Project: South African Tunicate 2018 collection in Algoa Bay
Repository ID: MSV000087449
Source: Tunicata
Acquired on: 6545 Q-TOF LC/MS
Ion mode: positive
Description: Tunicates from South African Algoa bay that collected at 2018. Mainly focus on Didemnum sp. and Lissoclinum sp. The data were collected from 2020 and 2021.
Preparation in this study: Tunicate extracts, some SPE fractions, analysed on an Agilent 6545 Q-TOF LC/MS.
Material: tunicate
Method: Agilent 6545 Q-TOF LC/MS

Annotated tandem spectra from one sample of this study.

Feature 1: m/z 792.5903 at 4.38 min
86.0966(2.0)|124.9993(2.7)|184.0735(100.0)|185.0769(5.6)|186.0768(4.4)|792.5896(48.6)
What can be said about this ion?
[M+H]+ of PC O-38:6, C46H82NO7P (rule-based lipid annotation).
Fragment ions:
  792.5896 C46H83NO7P+ (precursor)
  184.0735 C5H15NO4P+

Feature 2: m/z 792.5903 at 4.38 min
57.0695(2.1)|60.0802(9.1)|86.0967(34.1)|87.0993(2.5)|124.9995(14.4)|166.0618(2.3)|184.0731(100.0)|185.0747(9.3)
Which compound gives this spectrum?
ether phosphatidylcholine; PC O-38:6; C46H82NO7P; [M+H]+.
Fragment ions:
  184.0731 C5H15NO4P+
  124.9995 C2H6O4P+
  86.0967 C5H12N+
  60.0802 C3H10N+

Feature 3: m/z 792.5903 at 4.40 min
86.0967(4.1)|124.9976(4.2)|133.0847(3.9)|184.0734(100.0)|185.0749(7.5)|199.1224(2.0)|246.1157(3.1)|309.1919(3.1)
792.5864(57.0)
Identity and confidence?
ether phosphatidylcholine; PC O-38:6; C46H82NO7P; [M+H]+.
Fragment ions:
  792.5864 C46H83NO7P+ (precursor)
  184.0734 C5H15NO4P+
  86.0967 C5H12N+

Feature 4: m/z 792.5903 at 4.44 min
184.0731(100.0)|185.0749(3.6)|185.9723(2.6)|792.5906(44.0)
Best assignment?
Lipid: PC O-38:6 (C46H82NO7P, [M+H]+). Sum composition; the individual chains are not resolved.
Fragment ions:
  792.5906 C46H83NO7P+ (precursor)
  184.0731 C5H15NO4P+

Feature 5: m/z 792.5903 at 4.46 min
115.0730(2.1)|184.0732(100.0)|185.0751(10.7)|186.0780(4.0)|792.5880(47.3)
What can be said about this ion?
[M+H]+ of PC O-38:6, C46H82NO7P (rule-based lipid annotation). Only the total of carbons and double bonds is known.
Fragment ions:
  792.5880 C46H83NO7P+ (precursor)
  184.0732 C5H15NO4P+

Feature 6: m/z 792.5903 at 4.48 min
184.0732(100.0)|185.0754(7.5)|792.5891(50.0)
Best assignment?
Level 3: PC O-38:6 | C46H82NO7P | [M+H]+.
Fragment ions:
  792.5891 C46H83NO7P+ (precursor)
  184.0732 C5H15NO4P+

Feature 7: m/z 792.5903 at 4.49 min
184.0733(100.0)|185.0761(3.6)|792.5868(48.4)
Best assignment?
ether phosphatidylcholine; PC O-38:6; C46H82NO7P; [M+H]+.
Fragment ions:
  792.5868 C46H83NO7P+ (precursor)
  184.0733 C5H15NO4P+

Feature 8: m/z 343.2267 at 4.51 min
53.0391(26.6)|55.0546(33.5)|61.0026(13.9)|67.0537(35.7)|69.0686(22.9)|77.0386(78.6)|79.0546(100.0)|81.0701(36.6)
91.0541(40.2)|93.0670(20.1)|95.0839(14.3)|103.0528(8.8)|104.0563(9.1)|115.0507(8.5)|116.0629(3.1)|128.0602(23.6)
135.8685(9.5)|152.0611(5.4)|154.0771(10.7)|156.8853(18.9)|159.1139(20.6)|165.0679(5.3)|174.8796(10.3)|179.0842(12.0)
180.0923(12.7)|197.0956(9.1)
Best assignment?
The ion is C22H31O3+.
Fragment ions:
  197.0956 C14H13O+ (loss of C8H18O2)
  180.0923 C14H12+•
  154.0771 C12H10+•
  91.0541 C7H7+
  81.0701 C6H9+
  79.0546 C6H7+
  77.0386 C6H5+
  67.0537 C5H7+
  55.0546 C4H7+
  53.0391 C4H5+
